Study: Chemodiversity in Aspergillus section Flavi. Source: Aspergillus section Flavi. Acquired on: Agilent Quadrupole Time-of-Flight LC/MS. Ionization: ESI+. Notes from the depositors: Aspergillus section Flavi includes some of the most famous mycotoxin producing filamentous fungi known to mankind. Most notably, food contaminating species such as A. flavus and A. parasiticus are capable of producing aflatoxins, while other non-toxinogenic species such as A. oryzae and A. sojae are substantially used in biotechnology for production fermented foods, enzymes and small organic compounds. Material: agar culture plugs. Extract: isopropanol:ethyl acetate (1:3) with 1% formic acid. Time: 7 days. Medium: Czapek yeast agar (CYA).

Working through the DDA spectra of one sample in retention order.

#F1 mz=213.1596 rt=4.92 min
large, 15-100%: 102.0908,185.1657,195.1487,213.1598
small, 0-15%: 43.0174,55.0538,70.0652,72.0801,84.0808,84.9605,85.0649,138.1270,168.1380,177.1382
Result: Ion formula C11H21N2O2+; adduct and structure open. (p = 0.99).
Annotated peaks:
- m/z 213.1598 C11H21N2O2+ (precursor)
- m/z 195.1487 C11H19N2O+ (loss of H2O)
- m/z 177.1382 C11H17N2+ (loss of 2 H2O)
- m/z 168.1380 C10H18NO+ (loss of CH3NO)
- m/z 138.1270 C9H16N+ (loss of C2H5NO2)
- m/z 102.0908 C5H12NO+
- m/z 85.0649 C5H9O+
- m/z 84.0808 C5H10N+
- m/z 72.0801 C4H10N+
- m/z 70.0652 C4H8N+
- m/z 43.0174 C2H3O+

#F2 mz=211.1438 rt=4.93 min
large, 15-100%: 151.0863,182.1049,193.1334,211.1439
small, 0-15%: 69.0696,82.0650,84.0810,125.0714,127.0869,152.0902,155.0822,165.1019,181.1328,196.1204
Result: Ion C11H19N2O2+, likely [M+H]+ of C11H18N2O2; structure open. (p = 0.98).
Annotated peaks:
- m/z 211.1439 C11H19N2O2+ (precursor)
- m/z 193.1334 C11H17N2O+ (loss of H2O)
- m/z 182.1049 C9H14N2O2+•
- m/z 181.1328 C10H17N2O+ (loss of CH2O)
- m/z 165.1019 C9H13N2O+ (loss of C2H6O)
- m/z 151.0863 C8H11N2O+ (loss of C3H8O)
- m/z 127.0869 C6H11N2O+ (loss of C5H8O)
- m/z 125.0714 C6H9N2O+ (loss of C5H10O)
- m/z 84.0810 C5H10N+
- m/z 82.0650 C5H8N+
- m/z 69.0696 C5H9+

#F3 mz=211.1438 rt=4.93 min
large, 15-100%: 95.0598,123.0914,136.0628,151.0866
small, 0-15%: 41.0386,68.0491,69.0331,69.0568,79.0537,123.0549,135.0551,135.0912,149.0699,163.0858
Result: Ion C11H19N2O2+, likely [M+H]+ of C11H18N2O2; structure open. (p = 0.97).
Chance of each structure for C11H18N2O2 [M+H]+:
- 1-hydroxy-3-(2-methylpropyl)-6-propan-2-ylpyrazin-2-one, CC(C)Cc1ncc(C(C)C)n(O)c1=O (11%)
- CC(C)Cc1ncc(C(C)CO)[nH]c1=O (in silico) (6%)
- none of these (83%)
Annotated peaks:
- m/z 163.0858 C9H11N2O+ (loss of C2H8O)
- m/z 151.0866 C8H11N2O+ (loss of C3H8O)
- m/z 149.0699 C8H9N2O+ (loss of C3H10O)
- m/z 136.0628 C7H8N2O+•
- m/z 135.0912 C8H11N2+ (loss of C3H8O2)
- m/z 123.0914 C7H11N2+ (loss of C4H8O2)
- m/z 123.0549 C6H7N2O+ (loss of C5H12O)
- m/z 95.0598 C5H7N2+
- m/z 79.0537 C6H7+
- m/z 69.0331 C4H5O+
- m/z 68.0491 C4H6N+
- m/z 41.0386 C3H5+

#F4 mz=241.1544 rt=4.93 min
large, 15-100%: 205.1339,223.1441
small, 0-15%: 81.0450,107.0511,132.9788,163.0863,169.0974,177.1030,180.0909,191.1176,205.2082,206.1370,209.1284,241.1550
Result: Ion C12H21N2O3+, likely [M+H]+ of C12H20N2O3; structure open. Class: Diazines. (p = 0.97).
Annotated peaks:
- m/z 241.1550 C12H21N2O3+ (precursor)
- m/z 223.1441 C12H19N2O2+ (loss of H2O)
- m/z 209.1284 C11H17N2O2+ (loss of CH4O)
- m/z 205.1339 C12H17N2O+ (loss of 2 H2O)
- m/z 191.1176 C11H15N2O+ (loss of CH6O2)

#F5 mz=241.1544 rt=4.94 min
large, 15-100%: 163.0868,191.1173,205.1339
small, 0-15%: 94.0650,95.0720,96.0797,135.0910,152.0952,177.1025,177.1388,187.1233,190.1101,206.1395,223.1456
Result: Ion C12H21N2O3+, likely [M+H]+ of C12H20N2O3; structure open. Class: Diazines. (p = 0.96).
Chance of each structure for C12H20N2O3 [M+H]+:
- CCC(C)(O)c1cnc(CC(C)C)c(=O)n1O (24%)
- CCC(C)(O)c1cnc(C(O)C(C)C)c(=O)[nH]1 (in silico) (3%)
- none of these (73%)
Annotated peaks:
- m/z 205.1339 C12H17N2O+ (loss of 2 H2O)
- m/z 191.1173 C11H15N2O+ (loss of CH6O2)
- m/z 187.1233 C12H15N2+ (loss of 3 H2O)
- m/z 177.1388 C11H17N2+ (loss of CH2O2 + H2O)
- m/z 177.1025 C10H13N2O+ (loss of C2H8O2)
- m/z 163.0868 C9H11N2O+ (loss of C3H10O2)
- m/z 94.0650 C6H8N+

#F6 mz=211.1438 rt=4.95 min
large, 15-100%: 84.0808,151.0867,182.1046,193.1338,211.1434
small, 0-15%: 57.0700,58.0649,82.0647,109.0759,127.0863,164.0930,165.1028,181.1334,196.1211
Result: Ion C11H19N2O2+, likely [M+H]+ of C11H18N2O2; structure open. (p = 0.97).
Annotated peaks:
- m/z 211.1434 C11H19N2O2+ (precursor)
- m/z 193.1338 C11H17N2O+ (loss of H2O)
- m/z 182.1046 C9H14N2O2+•
- m/z 181.1334 C10H17N2O+ (loss of CH2O)
- m/z 151.0867 C8H11N2O+ (loss of C3H8O)
- m/z 127.0863 C6H11N2O+ (loss of C5H8O)
- m/z 109.0759 C6H9N2+
- m/z 84.0808 C5H10N+
- m/z 82.0647 C5H8N+
- m/z 58.0649 C3H8N+
- m/z 57.0700 C4H9+

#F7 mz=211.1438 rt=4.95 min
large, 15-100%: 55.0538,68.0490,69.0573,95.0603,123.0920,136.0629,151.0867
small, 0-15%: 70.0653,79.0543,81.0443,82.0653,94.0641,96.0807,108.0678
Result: Ion C11H19N2O2+, likely [M+H]+ of C11H18N2O2; structure open. (p = 0.98).
Chance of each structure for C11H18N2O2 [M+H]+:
- 1-hydroxy-3-(2-methylpropyl)-6-propan-2-ylpyrazin-2-one, CC(C)Cc1ncc(C(C)C)n(O)c1=O (11%)
- CC(C)Cc1ncc(C(C)CO)[nH]c1=O (in silico) (6%)
- none of these (83%)
Annotated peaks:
- m/z 151.0867 C8H11N2O+ (loss of C3H8O)
- m/z 136.0629 C7H8N2O+•
- m/z 123.0920 C7H11N2+ (loss of C4H8O2)
- m/z 108.0678 C6H8N2+•
- m/z 96.0807 C6H10N+
- m/z 95.0603 C5H7N2+
- m/z 94.0641 C6H8N+
- m/z 82.0653 C5H8N+
- m/z 81.0443 C4H5N2+
- m/z 79.0543 C6H7+
- m/z 70.0653 C4H8N+
- m/z 68.0490 C4H6N+
- m/z 55.0538 C4H7+

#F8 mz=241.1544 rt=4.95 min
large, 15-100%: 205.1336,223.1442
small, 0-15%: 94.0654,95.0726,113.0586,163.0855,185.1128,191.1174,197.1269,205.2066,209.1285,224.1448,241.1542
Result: Ion C12H21N2O3+, likely [M+H]+ of C12H20N2O3; structure open. (p = 0.98).
Annotated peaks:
- m/z 241.1542 C12H21N2O3+ (precursor)
- m/z 223.1442 C12H19N2O2+ (loss of H2O)
- m/z 209.1285 C11H17N2O2+ (loss of CH4O)
- m/z 205.1336 C12H17N2O+ (loss of 2 H2O)
- m/z 191.1174 C11H15N2O+ (loss of CH6O2)

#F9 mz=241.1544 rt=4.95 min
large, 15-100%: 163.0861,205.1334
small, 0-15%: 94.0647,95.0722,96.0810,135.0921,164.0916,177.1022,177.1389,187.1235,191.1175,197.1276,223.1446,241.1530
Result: Ion C12H21N2O3+, likely [M+H]+ of C12H20N2O3; structure open. (p = 0.96).
Chance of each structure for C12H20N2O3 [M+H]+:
- CCC(C)(O)c1cnc(CC(C)C)c(=O)n1O (24%)
- CCC(C)(O)c1cnc(C(O)C(C)C)c(=O)[nH]1 (in silico) (3%)
- none of these (73%)
Annotated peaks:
- m/z 241.1530 C12H21N2O3+ (precursor)
- m/z 223.1446 C12H19N2O2+ (loss of H2O)
- m/z 205.1334 C12H17N2O+ (loss of 2 H2O)
- m/z 197.1276 C10H17N2O2+ (loss of C2H4O)
- m/z 191.1175 C11H15N2O+ (loss of CH6O2)
- m/z 187.1235 C12H15N2+ (loss of 3 H2O)
- m/z 177.1389 C11H17N2+ (loss of CH2O2 + H2O)
- m/z 177.1022 C10H13N2O+ (loss of C2H8O2)
- m/z 163.0861 C9H11N2O+ (loss of C3H10O2)
- m/z 135.0921 C8H11N2+
- m/z 94.0647 C6H8N+

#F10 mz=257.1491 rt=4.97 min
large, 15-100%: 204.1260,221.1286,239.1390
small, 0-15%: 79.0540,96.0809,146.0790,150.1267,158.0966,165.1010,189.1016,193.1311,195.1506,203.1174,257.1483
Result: Ion C12H21N2O4+, likely [M+H]+ of C12H20N2O4; structure open. (p = 0.94).
Annotated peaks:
- m/z 257.1483 C12H21N2O4+ (precursor)
- m/z 239.1390 C12H19N2O3+ (loss of H2O)
- m/z 221.1286 C12H17N2O2+ (loss of 2 H2O)
- m/z 204.1260 C12H16N2O+•
- m/z 96.0809 C6H10N+

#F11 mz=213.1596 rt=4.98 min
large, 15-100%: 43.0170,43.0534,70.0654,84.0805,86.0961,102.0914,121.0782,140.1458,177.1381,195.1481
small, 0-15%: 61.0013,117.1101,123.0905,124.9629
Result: Ion formula C11H21N2O2+; adduct and structure open. (p = 0.97).
Annotated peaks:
- m/z 195.1481 C11H19N2O+ (loss of H2O)
- m/z 177.1381 C11H17N2+ (loss of 2 H2O)
- m/z 123.0905 C7H11N2+ (loss of C4H10O2)
- m/z 102.0914 C5H12NO+
- m/z 86.0961 C5H12N+
- m/z 84.0805 C5H10N+
- m/z 70.0654 C4H8N+
- m/z 43.0534 C3H7+
- m/z 43.0170 C2H3O+

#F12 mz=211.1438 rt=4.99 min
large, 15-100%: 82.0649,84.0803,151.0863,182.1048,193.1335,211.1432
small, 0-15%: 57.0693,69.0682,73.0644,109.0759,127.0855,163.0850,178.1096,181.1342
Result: Ion C11H19N2O2+, likely [M+H]+ of C11H18N2O2; structure open. Class: Diazines. (p = 0.91).
Annotated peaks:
- m/z 211.1432 C11H19N2O2+ (precursor)
- m/z 193.1335 C11H17N2O+ (loss of H2O)
- m/z 182.1048 C9H14N2O2+•
- m/z 178.1096 C10H14N2O+•
- m/z 151.0863 C8H11N2O+ (loss of C3H8O)
- m/z 84.0803 C5H10N+
- m/z 82.0649 C5H8N+
- m/z 73.0644 C4H9O+
- m/z 57.0693 C4H9+

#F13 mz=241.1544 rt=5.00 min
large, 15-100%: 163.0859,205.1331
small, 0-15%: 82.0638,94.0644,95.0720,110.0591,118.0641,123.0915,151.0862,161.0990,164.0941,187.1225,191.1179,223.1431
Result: Ion C12H21N2O3+, likely [M+H]+ of C12H20N2O3; structure open. (p = 0.94).
Chance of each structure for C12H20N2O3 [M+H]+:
- CCC(C)(O)c1cnc(CC(C)C)c(=O)n1O (24%)
- CCC(C)(O)c1cnc(C(O)C(C)C)c(=O)[nH]1 (in silico) (3%)
- none of these (73%)
Annotated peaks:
- m/z 223.1431 C12H19N2O2+ (loss of H2O)
- m/z 205.1331 C12H17N2O+ (loss of 2 H2O)
- m/z 191.1179 C11H15N2O+ (loss of CH6O2)
- m/z 187.1225 C12H15N2+ (loss of 3 H2O)
- m/z 163.0859 C9H11N2O+ (loss of C3H10O2)
- m/z 151.0862 C8H11N2O+ (loss of C4H10O2)
- m/z 123.0915 C7H11N2+
- m/z 118.0641 C8H8N+
- m/z 110.0591 C6H8NO+
- m/z 94.0644 C6H8N+

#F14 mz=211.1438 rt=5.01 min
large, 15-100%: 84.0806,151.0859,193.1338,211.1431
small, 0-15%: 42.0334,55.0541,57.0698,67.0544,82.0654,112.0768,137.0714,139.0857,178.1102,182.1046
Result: Ion C11H19N2O2+, likely [M+H]+ of C11H18N2O2; structure open. Class: Diazines. (p = 0.97).
Chance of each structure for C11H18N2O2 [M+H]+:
- CCC(C)(O)c1cnc(C(C)C)c(=O)[nH]1 (in silico) (7%)
- CCC(C)c1cnc(C(C)C)c(=O)n1O (in silico) (3%)
- none of these (90%)
Annotated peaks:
- m/z 211.1431 C11H19N2O2+ (precursor)
- m/z 193.1338 C11H17N2O+ (loss of H2O)
- m/z 178.1102 C10H14N2O+•
- m/z 151.0859 C8H11N2O+ (loss of C3H8O)
- m/z 139.0857 C7H11N2O+ (loss of C4H8O)
- m/z 137.0714 C7H9N2O+ (loss of C4H10O)
- m/z 84.0806 C5H10N+
- m/z 82.0654 C5H8N+
- m/z 57.0698 C4H9+
- m/z 55.0541 C4H7+
- m/z 42.0334 C2H4N+

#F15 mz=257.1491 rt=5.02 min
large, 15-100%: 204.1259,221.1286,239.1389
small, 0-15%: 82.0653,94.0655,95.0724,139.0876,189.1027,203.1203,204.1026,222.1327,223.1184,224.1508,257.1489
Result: Ion C12H21N2O4+, likely [M+H]+ of C12H20N2O4; structure open. (p = 0.93).
Annotated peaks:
- m/z 257.1489 C12H21N2O4+ (precursor)
- m/z 239.1389 C12H19N2O3+ (loss of H2O)
- m/z 221.1286 C12H17N2O2+ (loss of 2 H2O)
- m/z 204.1259 C12H16N2O+•

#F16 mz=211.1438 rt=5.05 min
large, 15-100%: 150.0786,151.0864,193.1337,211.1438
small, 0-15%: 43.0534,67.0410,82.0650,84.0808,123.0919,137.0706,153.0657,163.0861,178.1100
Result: Ion C11H19N2O2+, likely [M+H]+ of C11H18N2O2; structure open. (p = 0.99).
Chance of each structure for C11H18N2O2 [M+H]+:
- CC(C)Cc1ncc(C(C)(C)O)[nH]c1=O (40%)
- 1-hydroxy-6-(2-methylpropyl)-3-propan-2-ylpyrazin-2-one, CC(C)Cc1cnc(C(C)C)c(=O)n1O (4%)
- none of these (56%)
Annotated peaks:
- m/z 211.1438 C11H19N2O2+ (precursor)
- m/z 193.1337 C11H17N2O+ (loss of H2O)
- m/z 151.0864 C8H11N2O+ (loss of C3H8O)
- m/z 150.0786 C8H10N2O+•
- m/z 137.0706 C7H9N2O+ (loss of C4H10O)
- m/z 123.0919 C7H11N2+ (loss of C4H8O2)
- m/z 82.0650 C5H8N+

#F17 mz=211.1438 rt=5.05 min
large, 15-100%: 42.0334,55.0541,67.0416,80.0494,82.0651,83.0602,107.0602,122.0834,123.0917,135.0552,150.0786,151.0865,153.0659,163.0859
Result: Ion C11H19N2O2+, likely [M+H]+ of C11H18N2O2; structure open. (p = 0.98).
Chance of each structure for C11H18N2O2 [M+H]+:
- CC(C)Cc1ncc(C(C)(C)O)[nH]c1=O (24%)
- none of these (76%)
Annotated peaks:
- m/z 163.0859 C9H11N2O+ (loss of C2H8O)
- m/z 153.0659 C7H9N2O2+ (loss of C4H10)
- m/z 151.0865 C8H11N2O+ (loss of C3H8O)
- m/z 150.0786 C8H10N2O+•
- m/z 123.0917 C7H11N2+ (loss of C4H8O2)
- m/z 122.0834 C7H10N2+•
- m/z 107.0602 C6H7N2+
- m/z 83.0602 C4H7N2+
- m/z 82.0651 C5H8N+
- m/z 80.0494 C5H6N+
- m/z 55.0541 C4H7+
- m/z 42.0334 C2H4N+

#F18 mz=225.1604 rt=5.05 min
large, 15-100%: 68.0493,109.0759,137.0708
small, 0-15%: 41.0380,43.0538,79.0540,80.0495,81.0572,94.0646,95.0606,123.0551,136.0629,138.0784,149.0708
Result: Ion C12H21N2O2+, likely [M+H]+ of C12H20N2O2; structure open. (p = 0.96).
Annotated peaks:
- m/z 137.0708 C7H9N2O+ (loss of C5H12O)
- m/z 123.0551 C6H7N2O+
- m/z 109.0759 C6H9N2+
- m/z 95.0606 C5H7N2+
- m/z 94.0646 C6H8N+
- m/z 80.0495 C5H6N+
- m/z 68.0493 C4H6N+
- m/z 43.0538 C3H7+
- m/z 41.0380 C3H5+

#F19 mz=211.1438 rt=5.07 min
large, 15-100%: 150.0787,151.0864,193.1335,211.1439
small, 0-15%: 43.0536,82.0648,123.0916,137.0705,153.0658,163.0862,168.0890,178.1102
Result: Ion C11H19N2O2+, likely [M+H]+ of C11H18N2O2; structure open. (p = 0.99).
Chance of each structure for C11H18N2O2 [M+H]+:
- CC(C)Cc1ncc(C(C)(C)O)[nH]c1=O (40%)
- 1-hydroxy-6-(2-methylpropyl)-3-propan-2-ylpyrazin-2-one, CC(C)Cc1cnc(C(C)C)c(=O)n1O (4%)
- none of these (56%)
Annotated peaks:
- m/z 211.1439 C11H19N2O2+ (precursor)
- m/z 193.1335 C11H17N2O+ (loss of H2O)
- m/z 151.0864 C8H11N2O+ (loss of C3H8O)
- m/z 150.0787 C8H10N2O+•
- m/z 137.0705 C7H9N2O+ (loss of C4H10O)
- m/z 123.0916 C7H11N2+ (loss of C4H8O2)
- m/z 82.0648 C5H8N+

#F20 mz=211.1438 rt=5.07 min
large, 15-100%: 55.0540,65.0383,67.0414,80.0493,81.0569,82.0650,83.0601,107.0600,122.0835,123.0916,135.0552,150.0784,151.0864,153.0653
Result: Ion C11H19N2O2+, likely [M+H]+ of C11H18N2O2; structure open. (p = 0.98).
Chance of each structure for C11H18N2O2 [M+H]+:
- CC(C)Cc1ncc(C(C)(C)O)[nH]c1=O (24%)
- none of these (76%)
Annotated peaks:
- m/z 153.0653 C7H9N2O2+ (loss of C4H10)
- m/z 151.0864 C8H11N2O+ (loss of C3H8O)
- m/z 150.0784 C8H10N2O+•
- m/z 123.0916 C7H11N2+ (loss of C4H8O2)
- m/z 122.0835 C7H10N2+•
- m/z 107.0600 C6H7N2+
- m/z 83.0601 C4H7N2+
- m/z 82.0650 C5H8N+
- m/z 80.0493 C5H6N+
- m/z 65.0383 C5H5+
- m/z 55.0540 C4H7+

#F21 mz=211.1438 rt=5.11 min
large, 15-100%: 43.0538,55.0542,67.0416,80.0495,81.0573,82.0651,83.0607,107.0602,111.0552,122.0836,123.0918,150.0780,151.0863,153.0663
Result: Ion C11H19N2O2+, likely [M+H]+ of C11H18N2O2; structure open. (p = 0.98).
Chance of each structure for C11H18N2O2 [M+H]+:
- CC(C)Cc1ncc(C(C)(C)O)[nH]c1=O (24%)
- none of these (76%)
Annotated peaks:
- m/z 153.0663 C7H9N2O2+ (loss of C4H10)
- m/z 151.0863 C8H11N2O+ (loss of C3H8O)
- m/z 150.0780 C8H10N2O+•
- m/z 123.0918 C7H11N2+ (loss of C4H8O2)
- m/z 122.0836 C7H10N2+•
- m/z 111.0552 C5H7N2O+
- m/z 107.0602 C6H7N2+
- m/z 83.0607 C4H7N2+
- m/z 82.0651 C5H8N+
- m/z 80.0495 C5H6N+
- m/z 55.0542 C4H7+
- m/z 43.0538 C3H7+

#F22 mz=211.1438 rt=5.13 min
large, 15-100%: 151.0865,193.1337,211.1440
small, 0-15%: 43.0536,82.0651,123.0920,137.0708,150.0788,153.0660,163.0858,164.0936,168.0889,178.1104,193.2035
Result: Ion C11H19N2O2+, likely [M+H]+ of C11H18N2O2; structure open. (p = 0.99).
Chance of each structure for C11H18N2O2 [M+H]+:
- CC(C)Cc1ncc(C(C)(C)O)[nH]c1=O (40%)
- 1-hydroxy-6-(2-methylpropyl)-3-propan-2-ylpyrazin-2-one, CC(C)Cc1cnc(C(C)C)c(=O)n1O (4%)
- none of these (56%)
Annotated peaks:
- m/z 211.1440 C11H19N2O2+ (precursor)
- m/z 193.1337 C11H17N2O+ (loss of H2O)
- m/z 151.0865 C8H11N2O+ (loss of C3H8O)
- m/z 150.0788 C8H10N2O+•
- m/z 137.0708 C7H9N2O+ (loss of C4H10O)
- m/z 123.0920 C7H11N2+ (loss of C4H8O2)

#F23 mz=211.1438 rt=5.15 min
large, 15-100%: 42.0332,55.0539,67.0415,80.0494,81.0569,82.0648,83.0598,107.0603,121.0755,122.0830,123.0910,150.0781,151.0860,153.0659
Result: Ion C11H19N2O2+, likely [M+H]+ of C11H18N2O2; structure open. (p = 0.98).
Chance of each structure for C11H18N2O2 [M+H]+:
- CC(C)Cc1ncc(C(C)(C)O)[nH]c1=O (24%)
- none of these (76%)
Annotated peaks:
- m/z 153.0659 C7H9N2O2+ (loss of C4H10)
- m/z 151.0860 C8H11N2O+ (loss of C3H8O)
- m/z 150.0781 C8H10N2O+•
- m/z 123.0910 C7H11N2+ (loss of C4H8O2)
- m/z 122.0830 C7H10N2+•
- m/z 121.0755 C7H9N2+ (loss of C4H10O2)
- m/z 107.0603 C6H7N2+
- m/z 83.0598 C4H7N2+
- m/z 82.0648 C5H8N+
- m/z 80.0494 C5H6N+
- m/z 55.0539 C4H7+
- m/z 42.0332 C2H4N+

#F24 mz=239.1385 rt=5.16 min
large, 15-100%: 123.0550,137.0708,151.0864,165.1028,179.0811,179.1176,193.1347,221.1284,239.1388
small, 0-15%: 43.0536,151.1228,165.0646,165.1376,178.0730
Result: Ion formula C12H19N2O3+; adduct and structure open. Class: Diazines. (p = 1.00).
Annotated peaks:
- m/z 239.1388 C12H19N2O3+ (precursor)
- m/z 221.1284 C12H17N2O2+ (loss of H2O)
- m/z 179.1176 C10H15N2O+ (loss of C2H4O2)
- m/z 179.0811 C9H11N2O2+ (loss of C3H8O)
- m/z 178.0730 C9H10N2O2+•
- m/z 165.1376 C10H17N2+ (loss of C2H2O3)
- m/z 165.1028 C9H13N2O+ (loss of C3H6O2)
- m/z 165.0646 C8H9N2O2+ (loss of C4H10O)
- m/z 151.1228 C9H15N2+ (loss of C3H4O3)
- m/z 151.0864 C8H11N2O+ (loss of C4H8O2)
- m/z 137.0708 C7H9N2O+
- m/z 123.0550 C6H7N2O+
- m/z 43.0536 C3H7+

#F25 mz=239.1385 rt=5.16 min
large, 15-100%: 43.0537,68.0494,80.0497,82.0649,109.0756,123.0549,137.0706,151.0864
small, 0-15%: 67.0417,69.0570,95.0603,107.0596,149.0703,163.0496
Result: Ion C12H19N2O3+, likely [M+H]+ of C12H18N2O3; structure open. (p = 0.99).
Annotated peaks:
- m/z 151.0864 C8H11N2O+ (loss of C4H8O2)
- m/z 149.0703 C8H9N2O+ (loss of C4H10O2)
- m/z 137.0706 C7H9N2O+
- m/z 123.0549 C6H7N2O+
- m/z 109.0756 C6H9N2+
- m/z 107.0596 C6H7N2+
- m/z 95.0603 C5H7N2+
- m/z 82.0649 C5H8N+
- m/z 80.0497 C5H6N+
- m/z 68.0494 C4H6N+
- m/z 43.0537 C3H7+

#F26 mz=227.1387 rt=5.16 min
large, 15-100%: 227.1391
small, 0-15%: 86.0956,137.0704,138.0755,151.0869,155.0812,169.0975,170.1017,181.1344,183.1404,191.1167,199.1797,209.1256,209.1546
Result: Ion formula C11H19N2O3+; adduct and structure open. (p = 0.98).
Chance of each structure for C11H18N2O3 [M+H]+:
- [2-(2,2,6-trimethylmorpholin-4-yl)-1,3-oxazol-4-yl]methanol, CC1CN(c2nc(CO)co2)CC(C)(C)O1 (7%)
- Mutaaspergillic acid, CC(C)Cc1ncc(C(C)(C)O)n(O)c1=O (4%)
- none of these (89%)
Annotated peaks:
- m/z 227.1391 C11H19N2O3+ (precursor)
- m/z 191.1167 C11H15N2O+ (loss of 2 H2O)
- m/z 169.0975 C8H13N2O2+ (loss of C3H6O)
- m/z 155.0812 C7H11N2O2+ (loss of C4H8O)
- m/z 151.0869 C8H11N2O+ (loss of C3H8O2)
- m/z 137.0704 C7H9N2O+ (loss of C4H10O2)
- m/z 86.0956 C5H12N+

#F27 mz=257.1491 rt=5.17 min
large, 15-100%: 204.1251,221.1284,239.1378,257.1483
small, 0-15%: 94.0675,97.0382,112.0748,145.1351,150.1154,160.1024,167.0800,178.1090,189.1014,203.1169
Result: Ion C12H21N2O4+, likely [M+H]+ of C12H20N2O4; structure open. (p = 0.94).
Annotated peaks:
- m/z 257.1483 C12H21N2O4+ (precursor)
- m/z 239.1378 C12H19N2O3+ (loss of H2O)
- m/z 221.1284 C12H17N2O2+ (loss of 2 H2O)
- m/z 204.1251 C12H16N2O+•
- m/z 203.1169 C12H15N2O+ (loss of 3 H2O)

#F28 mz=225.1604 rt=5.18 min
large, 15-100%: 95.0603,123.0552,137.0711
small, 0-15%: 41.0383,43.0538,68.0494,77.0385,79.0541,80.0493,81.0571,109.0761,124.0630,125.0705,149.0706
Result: Ion C12H21N2O2+, likely [M+H]+ of C12H20N2O2; structure open. (p = 0.93).
Chance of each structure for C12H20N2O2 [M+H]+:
- Neoaspergillic acid, CC(C)Cc1ncc(CC(C)C)n(O)c1=O (8%)
- Ochramide A, CC(C)Cc1cnc(C(O)C(C)C)c(=O)[nH]1 (5%)
- none of these (87%)
Annotated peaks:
- m/z 137.0711 C7H9N2O+ (loss of C5H12O)
- m/z 125.0705 C6H9N2O+
- m/z 124.0630 C6H8N2O+•
- m/z 123.0552 C6H7N2O+
- m/z 109.0761 C6H9N2+
- m/z 95.0603 C5H7N2+
- m/z 80.0493 C5H6N+
- m/z 79.0541 C6H7+
- m/z 77.0385 C6H5+
- m/z 68.0494 C4H6N+
- m/z 43.0538 C3H7+
- m/z 41.0383 C3H5+

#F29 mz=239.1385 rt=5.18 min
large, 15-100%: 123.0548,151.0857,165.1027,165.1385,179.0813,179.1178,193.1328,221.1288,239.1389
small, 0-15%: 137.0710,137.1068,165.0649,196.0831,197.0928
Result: Ion formula C12H19N2O3+; adduct and structure open. Class: Diazines. (p = 1.00).
Annotated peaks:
- m/z 239.1389 C12H19N2O3+ (precursor)
- m/z 221.1288 C12H17N2O2+ (loss of H2O)
- m/z 193.1328 C11H17N2O+ (loss of CH2O2)
- m/z 179.1178 C10H15N2O+ (loss of C2H4O2)
- m/z 179.0813 C9H11N2O2+ (loss of C3H8O)
- m/z 165.1385 C10H17N2+ (loss of C2H2O3)
- m/z 165.1027 C9H13N2O+ (loss of C3H6O2)
- m/z 165.0649 C8H9N2O2+ (loss of C4H10O)
- m/z 151.0857 C8H11N2O+ (loss of C4H8O2)
- m/z 137.1068 C8H13N2+
- m/z 137.0710 C7H9N2O+
- m/z 123.0548 C6H7N2O+

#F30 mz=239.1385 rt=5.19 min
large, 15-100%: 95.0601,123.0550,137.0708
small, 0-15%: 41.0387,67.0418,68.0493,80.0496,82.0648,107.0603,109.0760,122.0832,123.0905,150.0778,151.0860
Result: Ion C12H19N2O3+, likely [M+H]+ of C12H18N2O3; structure open. Class: Diazines. (p = 0.99).
Annotated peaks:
- m/z 151.0860 C8H11N2O+ (loss of C4H8O2)
- m/z 137.0708 C7H9N2O+
- m/z 123.0905 C7H11N2+
- m/z 123.0550 C6H7N2O+
- m/z 109.0760 C6H9N2+
- m/z 107.0603 C6H7N2+
- m/z 95.0601 C5H7N2+
- m/z 82.0648 C5H8N+
- m/z 80.0496 C5H6N+
- m/z 68.0493 C4H6N+
- m/z 41.0387 C3H5+

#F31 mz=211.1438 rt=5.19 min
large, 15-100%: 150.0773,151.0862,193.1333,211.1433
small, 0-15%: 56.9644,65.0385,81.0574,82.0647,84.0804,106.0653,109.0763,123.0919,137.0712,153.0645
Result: Ion C11H19N2O2+, likely [M+H]+ of C11H18N2O2; structure open. Class: Diazines. (p = 0.98).
Chance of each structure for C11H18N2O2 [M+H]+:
- CC(C)Cc1ncc(C(C)(C)O)[nH]c1=O (40%)
- 1-hydroxy-6-(2-methylpropyl)-3-propan-2-ylpyrazin-2-one, CC(C)Cc1cnc(C(C)C)c(=O)n1O (4%)
- none of these (56%)
Annotated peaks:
- m/z 211.1433 C11H19N2O2+ (precursor)
- m/z 193.1333 C11H17N2O+ (loss of H2O)
- m/z 151.0862 C8H11N2O+ (loss of C3H8O)
- m/z 137.0712 C7H9N2O+ (loss of C4H10O)
- m/z 123.0919 C7H11N2+ (loss of C4H8O2)
- m/z 109.0763 C6H9N2+
- m/z 84.0804 C5H10N+

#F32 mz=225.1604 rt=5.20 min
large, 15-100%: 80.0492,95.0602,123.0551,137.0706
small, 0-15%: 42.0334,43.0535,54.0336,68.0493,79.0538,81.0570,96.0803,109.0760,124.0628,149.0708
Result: Ion C12H21N2O2+, likely [M+H]+ of C12H20N2O2; structure open. (p = 0.93).
Chance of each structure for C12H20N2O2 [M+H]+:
- Neoaspergillic acid, CC(C)Cc1ncc(CC(C)C)n(O)c1=O (8%)
- Ochramide A, CC(C)Cc1cnc(C(O)C(C)C)c(=O)[nH]1 (5%)
- none of these (87%)
Annotated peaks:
- m/z 137.0706 C7H9N2O+ (loss of C5H12O)
- m/z 124.0628 C6H8N2O+•
- m/z 123.0551 C6H7N2O+
- m/z 109.0760 C6H9N2+
- m/z 96.0803 C6H10N+
- m/z 95.0602 C5H7N2+
- m/z 80.0492 C5H6N+
- m/z 79.0538 C6H7+
- m/z 68.0493 C4H6N+
- m/z 54.0336 C3H4N+
- m/z 43.0535 C3H7+
- m/z 42.0334 C2H4N+

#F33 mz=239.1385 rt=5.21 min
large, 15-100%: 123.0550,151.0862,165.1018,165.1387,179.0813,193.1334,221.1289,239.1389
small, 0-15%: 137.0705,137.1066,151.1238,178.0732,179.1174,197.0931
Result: Ion formula C12H19N2O3+; adduct and structure open. Class: Diazines. (p = 1.00).
Annotated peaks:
- m/z 239.1389 C12H19N2O3+ (precursor)
- m/z 221.1289 C12H17N2O2+ (loss of H2O)
- m/z 193.1334 C11H17N2O+ (loss of CH2O2)
- m/z 179.1174 C10H15N2O+ (loss of C2H4O2)
- m/z 179.0813 C9H11N2O2+ (loss of C3H8O)
- m/z 165.1387 C10H17N2+ (loss of C2H2O3)
- m/z 165.1018 C9H13N2O+ (loss of C3H6O2)
- m/z 151.0862 C8H11N2O+ (loss of C4H8O2)
- m/z 137.1066 C8H13N2+
- m/z 137.0705 C7H9N2O+
- m/z 123.0550 C6H7N2O+
